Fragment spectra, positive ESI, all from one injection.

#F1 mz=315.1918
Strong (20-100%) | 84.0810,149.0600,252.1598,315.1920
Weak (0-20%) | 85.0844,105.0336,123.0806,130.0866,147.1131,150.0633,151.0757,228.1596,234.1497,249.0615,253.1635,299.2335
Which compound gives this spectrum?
Best formula C15H26N2O5 as [M+H]+; not identified further. Elutes at 59 s.
Annotated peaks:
315.1920 precursor
252.1598 C14H22NO3+
149.0600 C9H9O2+
130.0866 C6H12NO2+
123.0806 C8H11O+
105.0336 C7H5O+
84.0810 C5H10N+

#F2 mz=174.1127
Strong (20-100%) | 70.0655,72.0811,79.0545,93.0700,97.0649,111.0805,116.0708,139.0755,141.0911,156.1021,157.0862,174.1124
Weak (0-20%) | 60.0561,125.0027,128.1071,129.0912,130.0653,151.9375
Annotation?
The ion is C8H16NO3+. Elutes at 59 s.
Annotated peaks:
174.1124 precursor
157.0862 C8H13O3+
156.1021 C8H14NO2+
139.0755 C8H11O2+
129.0912 C7H13O2+
111.0805 C7H11O+
97.0649 C6H9O+
93.0700 C7H9+
79.0545 C6H7+

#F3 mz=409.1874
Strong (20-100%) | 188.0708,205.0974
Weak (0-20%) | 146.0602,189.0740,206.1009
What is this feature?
The ion is C22H25N4O4+. Elutes at 60 s.
Annotated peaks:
205.0974 C11H13N2O2+
188.0708 C11H10NO2+
146.0602 C9H8NO+
Possible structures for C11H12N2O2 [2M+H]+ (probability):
Tryptophan, NC(Cc1c[nH]c2ccccc12)C(=O)O, p=30%
none of these, p=70%

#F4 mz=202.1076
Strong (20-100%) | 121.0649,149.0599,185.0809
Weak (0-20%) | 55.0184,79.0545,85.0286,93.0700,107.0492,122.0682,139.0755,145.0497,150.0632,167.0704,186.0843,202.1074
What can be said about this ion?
The ion is C9H16NO4+. Elutes at 65 s.
Annotated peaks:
202.1074 precursor
185.0809 C9H13O4+
167.0704 C9H11O3+
149.0599 C9H9O2+
145.0497 C6H9O4+
139.0755 C8H11O2+
121.0649 C8H9O+
107.0492 C7H7O+
85.0286 C4H5O2+

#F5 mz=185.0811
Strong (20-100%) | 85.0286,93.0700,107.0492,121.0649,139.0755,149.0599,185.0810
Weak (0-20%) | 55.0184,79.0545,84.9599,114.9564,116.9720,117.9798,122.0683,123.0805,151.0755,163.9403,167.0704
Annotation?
The ion is C9H13O4+. Co-elutes with F4, which gives this ion as a fragment: possibly formed in the source. Elutes at 66 s.
Annotated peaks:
185.0810 precursor
167.0704 C9H11O3+
149.0599 C9H9O2+
139.0755 C8H11O2+
123.0805 C8H11O+
121.0649 C8H9O+
107.0492 C7H7O+
93.0700 C7H9+
85.0286 C4H5O2+
79.0545 C6H7+
55.0184 C3H3O+

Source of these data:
Organism or sample type: Mus musculus
Mass spectrometer: Q Exactive
Method: C18 positive mode DDA Q Exactive
Material: serum
Study: Maternal Infant Mouse Antibiotics
Accession: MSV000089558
